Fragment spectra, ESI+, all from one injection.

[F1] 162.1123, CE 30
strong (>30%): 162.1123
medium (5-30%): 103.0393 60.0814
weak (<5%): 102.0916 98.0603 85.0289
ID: Ion formula C7H16NO3+; adduct and structure open. Retention 11.4 min.
Peak formulas, by exact mass: 60.0814 = C3H10N+; 85.0289 = C4H5O2+; 98.0603 = C5H8NO+; 102.0916 = C5H12NO+; 103.0393 = C4H7O3+; 162.1123 = C7H16NO3+ (precursor)

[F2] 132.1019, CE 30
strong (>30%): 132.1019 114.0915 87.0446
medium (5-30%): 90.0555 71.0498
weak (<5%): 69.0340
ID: Ion formula C6H14NO2+; adduct and structure open. May be an in-source fragment. Retention 11.3 min.
Peak formulas, by exact mass: 69.0340 = C4H5O+; 71.0498 = C4H7O+; 87.0446 = C4H7O2+; 90.0555 = C3H8NO2+; 114.0915 = C6H12NO+; 132.1019 = C6H14NO2+ (precursor)

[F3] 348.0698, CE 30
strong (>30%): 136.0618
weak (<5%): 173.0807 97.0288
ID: Ion formula C10H15N5O7P+; adduct and structure open. Likely class: Purine nucleotides. Retention 11.3 min.
Peak formulas, by exact mass: 97.0288 = C5H5O2+; 136.0618 = C5H6N5+

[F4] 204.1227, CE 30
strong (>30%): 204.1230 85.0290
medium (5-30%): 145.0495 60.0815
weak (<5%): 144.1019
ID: Ion formula C9H18NO4+; adduct and structure open. Likely class: Carboxylic acids and derivatives. Retention 11.2 min.
Peak formulas, by exact mass: 60.0815 = C3H10N+; 85.0290 = C4H5O2+; 144.1019 = C7H14NO2+; 145.0495 = C6H9O4+; 204.1230 = C9H18NO4+ (precursor)

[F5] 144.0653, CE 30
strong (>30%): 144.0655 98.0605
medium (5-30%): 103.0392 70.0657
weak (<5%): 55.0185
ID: Ion formula C6H10NO3+; adduct and structure open. Likely class: Carboxylic acids and derivatives. Retention 11.3 min.
Peak formulas, by exact mass: 55.0185 = C3H3O+; 70.0657 = C4H8N+; 98.0605 = C5H8NO+; 103.0392 = C4H7O3+; 144.0655 = C6H10NO3+ (precursor)

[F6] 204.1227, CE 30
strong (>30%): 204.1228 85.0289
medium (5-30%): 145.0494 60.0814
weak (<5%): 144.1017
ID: Ion formula C9H18NO4+; adduct and structure open. Likely class: Carboxylic acids and derivatives. Retention 11.4 min.
Peak formulas, by exact mass: 60.0814 = C3H10N+; 85.0289 = C4H5O2+; 144.1017 = C7H14NO2+; 145.0494 = C6H9O4+; 204.1228 = C9H18NO4+ (precursor)

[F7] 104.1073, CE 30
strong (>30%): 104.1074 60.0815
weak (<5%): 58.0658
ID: Choline, C[N+](C)(C)CCO; C5H14NO, [M]+. No standard was run. Likely class: Organonitrogen compounds. Retention 11.2 min.
Peak formulas, by exact mass: 58.0658 = C3H8N+ dimethyliminium; 60.0815 = C3H10N+ protonated trimethylamine; 104.1074 = C5H14NO+ (precursor)
Structure candidates for C5H14NO [M]+, most likely first: Choline, C[N+](C)(C)CCO, p=0.93; not listed, p=0.07

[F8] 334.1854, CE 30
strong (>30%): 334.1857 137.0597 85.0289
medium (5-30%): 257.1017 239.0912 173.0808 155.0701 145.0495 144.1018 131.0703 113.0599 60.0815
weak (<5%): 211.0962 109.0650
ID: Ion formula C15H28NO7+; adduct and structure open. Likely class: Fatty Acyls. Retention 11.4 min.
Peak formulas, by exact mass: 60.0815 = C3H10N+; 85.0289 = C4H5O2+; 109.0650 = C7H9O+; 113.0599 = C6H9O2+; 131.0703 = C6H11O3+; 137.0597 = C8H9O2+; 144.1018 = C7H14NO2+; 145.0495 = C6H9O4+; 155.0701 = C8H11O3+; 173.0808 = C8H13O4+; 239.0912 = C12H15O5+; 257.1017 = C12H17O6+; 334.1857 = C15H28NO7+ (precursor)

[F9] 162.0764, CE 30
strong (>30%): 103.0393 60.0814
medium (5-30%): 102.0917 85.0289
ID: Ion formula C6H12NO4+; adduct and structure open. Retention 11.3 min.
Peak formulas, by exact mass: 60.0814 = C3H10N+; 85.0289 = C4H5O2+; 103.0393 = C4H7O3+
Structure candidates for C6H11NO4 [M+H]+, most likely first: 3-aminoadipic acid, NC(CCC(=O)O)CC(=O)O, p=0.05; Aminoadipate, NC(CCCC(=O)O)C(=O)O, p=0.04; 6-amino-4-hydroxy-6-oxohexanoic acid, NC(=O)CC(O)CCC(=O)O, p=0.04; not listed, p=0.87

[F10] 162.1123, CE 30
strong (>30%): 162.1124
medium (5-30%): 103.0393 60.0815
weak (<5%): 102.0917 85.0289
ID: Ion formula C7H16NO3+; adduct and structure open. Retention 11.3 min.
Peak formulas, by exact mass: 60.0815 = C3H10N+; 85.0289 = C4H5O2+; 102.0917 = C5H12NO+; 103.0393 = C4H7O3+; 162.1124 = C7H16NO3+ (precursor)

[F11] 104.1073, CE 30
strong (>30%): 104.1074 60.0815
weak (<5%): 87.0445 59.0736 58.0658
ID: Choline, C[N+](C)(C)CCO; C5H14NO, [M]+. No standard was run. Likely class: Organonitrogen compounds. Retention 11.3 min.
Peak formulas, by exact mass: 58.0658 = C3H8N+ dimethyliminium; 60.0815 = C3H10N+ protonated trimethylamine; 104.1074 = C5H14NO+ (precursor)
Structure candidates for C5H14NO [M]+, most likely first: Choline, C[N+](C)(C)CCO, p=0.92; not listed, p=0.08

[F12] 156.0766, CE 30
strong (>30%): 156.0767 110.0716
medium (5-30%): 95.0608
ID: histidine, NC(Cc1c[nH]cn1)C(=O)O; C6H9N3O2, [M+H]+. No standard was run. Likely class: Carboxylic acids and derivatives. Retention 11.2 min.
Peak formulas, by exact mass: 95.0608 = C5H7N2+; 110.0716 = C5H8N3+ histidine immonium; 156.0767 = C6H10N3O2+ (precursor)
Structure candidates for C6H9N3O2 [M+H]+, most likely first: histidine, NC(Cc1c[nH]cn1)C(=O)O, p=0.91; not listed, p=0.09

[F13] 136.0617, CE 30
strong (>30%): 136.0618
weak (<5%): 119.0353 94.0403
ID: Ion formula C5H6N5+; adduct and structure open. May be an in-source fragment. Retention 11.4 min.
Peak formulas, by exact mass: 94.0403 = C4H4N3+; 119.0353 = C5H3N4+; 136.0618 = C5H6N5+ (precursor)

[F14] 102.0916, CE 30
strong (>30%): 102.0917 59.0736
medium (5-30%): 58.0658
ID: Ion formula C5H12NO+; adduct and structure open. Likely class: Organonitrogen compounds. Retention 11.2 min.
Peak formulas, by exact mass: 58.0658 = C3H8N+; 102.0917 = C5H12NO+ (precursor)

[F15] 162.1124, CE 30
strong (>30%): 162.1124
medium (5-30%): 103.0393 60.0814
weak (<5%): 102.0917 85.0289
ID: Ion formula C7H16NO3+; adduct and structure open. Retention 11.4 min.
Peak formulas, by exact mass: 60.0814 = C3H10N+; 85.0289 = C4H5O2+; 102.0917 = C5H12NO+; 103.0393 = C4H7O3+; 162.1124 = C7H16NO3+ (precursor)

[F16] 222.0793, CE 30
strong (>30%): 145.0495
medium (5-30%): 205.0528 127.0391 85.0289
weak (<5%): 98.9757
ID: Ion formula C8H16NO4S+; adduct and structure open. Retention 11.4 min.
Peak formulas, by exact mass: 85.0289 = C4H5O2+; 98.9757 = H3O4S+; 127.0391 = C6H7O3+; 145.0495 = C6H9O4+; 205.0528 = C8H13O4S+

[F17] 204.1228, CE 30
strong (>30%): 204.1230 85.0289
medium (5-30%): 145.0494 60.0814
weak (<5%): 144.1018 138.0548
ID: Ion formula C9H18NO4+; adduct and structure open. Likely class: Carboxylic acids and derivatives. Retention 11.4 min.
Peak formulas, by exact mass: 60.0814 = C3H10N+; 85.0289 = C4H5O2+; 144.1018 = C7H14NO2+; 145.0494 = C6H9O4+; 204.1230 = C9H18NO4+ (precursor)

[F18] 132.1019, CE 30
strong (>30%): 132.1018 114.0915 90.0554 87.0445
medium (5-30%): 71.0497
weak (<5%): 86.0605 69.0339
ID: Ion formula C6H14NO2+; adduct and structure open. May be an in-source fragment. Retention 11.2 min.
Peak formulas, by exact mass: 71.0497 = C4H7O+; 87.0445 = C4H7O2+; 90.0554 = C3H8NO2+; 114.0915 = C6H12NO+; 132.1018 = C6H14NO2+ (precursor)

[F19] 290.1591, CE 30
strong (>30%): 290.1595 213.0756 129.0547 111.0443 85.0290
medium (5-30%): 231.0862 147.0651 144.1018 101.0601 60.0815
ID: [M+H]+ of CAR 6:1;O2, C13H23NO6; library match, given at the level the spectrum supports. (acylcarnitine). Retention 11.3 min.
Peak formulas, by exact mass: 60.0815 = C3H10N+; 85.0290 = C4H5O2+; 111.0443 = C6H7O2+; 129.0547 = C6H9O3+; 144.1018 = C7H14NO2+; 213.0756 = C10H13O5+; 231.0862 = C10H15O6+; 290.1595 = C13H24NO6+ (precursor)

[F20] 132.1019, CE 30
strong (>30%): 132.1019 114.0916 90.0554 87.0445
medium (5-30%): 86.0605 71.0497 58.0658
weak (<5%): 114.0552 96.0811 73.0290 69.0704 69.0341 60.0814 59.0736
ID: Ion formula C6H14NO2+; adduct and structure open. May be an in-source fragment. Retention 11.5 min.
Peak formulas, by exact mass: 58.0658 = C3H8N+; 60.0814 = C3H10N+; 69.0341 = C4H5O+; 69.0704 = C5H9+; 71.0497 = C4H7O+; 73.0290 = C3H5O2+; 86.0605 = C4H8NO+; 87.0445 = C4H7O2+; 90.0554 = C3H8NO2+; 96.0811 = C6H10N+; 114.0916 = C6H12NO+; 132.1019 = C6H14NO2+ (precursor)

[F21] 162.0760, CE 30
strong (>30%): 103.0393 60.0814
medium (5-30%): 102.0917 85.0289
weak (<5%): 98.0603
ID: Ion formula C6H12NO4+; adduct and structure open. Retention 11.4 min.
Peak formulas, by exact mass: 60.0814 = C3H10N+; 85.0289 = C4H5O2+; 103.0393 = C4H7O3+
Structure candidates for C6H11NO4 [M+H]+, most likely first: 3-aminoadipic acid, NC(CCC(=O)O)CC(=O)O, p=0.05; Aminoadipate, NC(CCCC(=O)O)C(=O)O, p=0.04; 6-amino-4-hydroxy-6-oxohexanoic acid, NC(=O)CC(O)CCC(=O)O, p=0.04; not listed, p=0.87

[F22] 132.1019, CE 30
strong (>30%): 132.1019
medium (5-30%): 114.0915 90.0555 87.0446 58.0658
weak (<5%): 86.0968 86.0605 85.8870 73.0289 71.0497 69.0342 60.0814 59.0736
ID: Ion formula C6H14NO2+; adduct and structure open. May be an in-source fragment. Retention 11.4 min.
Peak formulas, by exact mass: 58.0658 = C3H8N+; 60.0814 = C3H10N+; 69.0342 = C4H5O+; 71.0497 = C4H7O+; 73.0289 = C3H5O2+; 86.0605 = C4H8NO+; 86.0968 = C5H12N+; 87.0446 = C4H7O2+; 90.0555 = C3H8NO2+; 114.0915 = C6H12NO+; 132.1019 = C6H14NO2+ (precursor)

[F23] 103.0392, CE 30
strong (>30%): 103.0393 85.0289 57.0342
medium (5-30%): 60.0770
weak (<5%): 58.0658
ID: Likely formula C4H6O3 ([M+H]+, ion C4H7O3+). Retention 11.3 min.
Peak formulas, by exact mass: 57.0342 = C3H5O+; 85.0289 = C4H5O2+; 103.0393 = C4H7O3+ (precursor)
Structure candidates for C4H6O3 [M+H]+, most likely first: Acetoacetic acid, CC(=O)CC(=O)O, p=0.13; Succinic acid semialdehyde, O=CCCC(=O)O, p=0.09; not listed, p=0.78

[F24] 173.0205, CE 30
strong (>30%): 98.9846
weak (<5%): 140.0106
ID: Ion formula C3H10O6P+; adduct and structure open. May be an in-source fragment. Retention 11.3 min.
Peak formulas, by exact mass: 98.9846 = H4O4P+

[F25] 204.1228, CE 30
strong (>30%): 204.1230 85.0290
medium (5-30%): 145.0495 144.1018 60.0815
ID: Ion formula C9H18NO4+; adduct and structure open. Likely class: Carboxylic acids and derivatives. Retention 11.3 min.
Peak formulas, by exact mass: 60.0815 = C3H10N+; 85.0290 = C4H5O2+; 144.1018 = C7H14NO2+; 145.0495 = C6H9O4+; 204.1230 = C9H18NO4+ (precursor)

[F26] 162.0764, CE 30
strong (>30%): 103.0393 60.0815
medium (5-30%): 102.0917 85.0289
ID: Ion formula C6H12NO4+; adduct and structure open. Retention 11.2 min.
Peak formulas, by exact mass: 60.0815 = C3H10N+; 85.0289 = C4H5O2+; 103.0393 = C4H7O3+
Structure candidates for C6H11NO4 [M+H]+, most likely first: 3-aminoadipic acid, NC(CCC(=O)O)CC(=O)O, p=0.05; Aminoadipate, NC(CCCC(=O)O)C(=O)O, p=0.04; 6-amino-4-hydroxy-6-oxohexanoic acid, NC(=O)CC(O)CCC(=O)O, p=0.04; not listed, p=0.87

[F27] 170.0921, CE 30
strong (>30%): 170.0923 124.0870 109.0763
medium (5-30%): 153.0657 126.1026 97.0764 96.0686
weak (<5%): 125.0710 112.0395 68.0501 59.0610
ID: C7H11N3O2, seen as [M+H]+. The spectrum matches 3-methylhistidine, n1cc(CC(N)C(=O)O)n(C)c1 (MSI level 2). Compound class: Carboxylic acids and derivatives. Retention 11.3 min.
Peak formulas, by exact mass: 59.0610 = C2H7N2+; 68.0501 = C4H6N+; 97.0764 = C5H9N2+ (piece *Cc1cncn1C); 109.0763 = C6H9N2+; 112.0395 = C5H6NO2+; 124.0870 = C6H10N3+; 125.0710 = C6H9N2O+; 126.1026 = C6H12N3+; 153.0657 = C7H9N2O2+; 170.0923 = C7H12N3O2+ (precursor)

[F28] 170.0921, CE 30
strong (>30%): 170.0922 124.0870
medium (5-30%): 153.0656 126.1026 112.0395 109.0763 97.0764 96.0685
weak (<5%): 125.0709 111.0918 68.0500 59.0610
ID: Putatively 3-methylhistidine (C7H11N3O2, [M+H]+): Cn1cncc1CC(N)C(=O)O. (Carboxylic acids and derivatives). Retention 11.4 min.
Peak formulas, by exact mass: 59.0610 = C2H7N2+; 68.0500 = C4H6N+; 97.0764 = C5H9N2+ (piece *Cc1cncn1C); 109.0763 = C6H9N2+; 112.0395 = C5H6NO2+; 124.0870 = C6H10N3+; 125.0709 = C6H9N2O+; 126.1026 = C6H12N3+; 153.0656 = C7H9N2O2+; 170.0922 = C7H12N3O2+ (precursor)

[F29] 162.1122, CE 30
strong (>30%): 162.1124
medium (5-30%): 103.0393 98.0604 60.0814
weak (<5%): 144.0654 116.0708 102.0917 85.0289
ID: Ion formula C7H16NO3+; adduct and structure open. Retention 11.2 min.
Peak formulas, by exact mass: 60.0814 = C3H10N+; 85.0289 = C4H5O2+; 98.0604 = C5H8NO+; 102.0917 = C5H12NO+; 103.0393 = C4H7O3+; 116.0708 = C5H10NO2+; 162.1124 = C7H16NO3+ (precursor)

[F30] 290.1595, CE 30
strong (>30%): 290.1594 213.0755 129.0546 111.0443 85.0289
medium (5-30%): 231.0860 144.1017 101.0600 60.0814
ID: CAR 6:1;O2, C13H23NO6, [M+H]+ (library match). Class: acylcarnitine. Retention 11.5 min.
Peak formulas, by exact mass: 60.0814 = C3H10N+; 85.0289 = C4H5O2+; 111.0443 = C6H7O2+; 129.0546 = C6H9O3+; 144.1017 = C7H14NO2+; 213.0755 = C10H13O5+; 231.0860 = C10H15O6+; 290.1594 = C13H24NO6+ (precursor)

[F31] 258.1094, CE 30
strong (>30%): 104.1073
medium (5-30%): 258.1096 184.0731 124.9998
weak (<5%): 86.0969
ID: Level 2: Glycero-3-phosphocholine | C8H20NO6P | [M+H]+ | C[N+](C)(C)CCOP(=O)([O-])OCC(O)CO. Class: Glycerophospholipids. Retention 11.4 min.
Peak formulas, by exact mass: 86.0969 = C5H12N+; 104.1073 = C5H14NO+; 124.9998 = C2H6O4P+; 184.0731 = C5H15NO4P+; 258.1096 = C8H21NO6P+ (precursor)

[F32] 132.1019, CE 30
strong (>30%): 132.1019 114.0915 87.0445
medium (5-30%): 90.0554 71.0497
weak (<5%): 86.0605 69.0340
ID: Ion formula C6H14NO2+; adduct and structure open. May be an in-source fragment. Retention 11.3 min.
Peak formulas, by exact mass: 69.0340 = C4H5O+; 71.0497 = C4H7O+; 87.0445 = C4H7O2+; 90.0554 = C3H8NO2+; 114.0915 = C6H12NO+; 132.1019 = C6H14NO2+ (precursor)

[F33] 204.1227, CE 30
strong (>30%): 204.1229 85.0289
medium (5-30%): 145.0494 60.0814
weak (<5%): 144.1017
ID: Ion formula C9H18NO4+; adduct and structure open. Likely class: Carboxylic acids and derivatives. Retention 11.2 min.
Peak formulas, by exact mass: 60.0814 = C3H10N+; 85.0289 = C4H5O2+; 144.1017 = C7H14NO2+; 145.0494 = C6H9O4+; 204.1229 = C9H18NO4+ (precursor)

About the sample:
Organism: Mus musculus
Mass spectrometer: Thermo Q Exactive HF-X Orbitrap
This injection: material: Liver; treatment: fasting 18 h; genotype: hepatic Pptc7 knockout; method: HILIC positive mode; extract: acetonitrile/methanol/water 4/4/2
Title: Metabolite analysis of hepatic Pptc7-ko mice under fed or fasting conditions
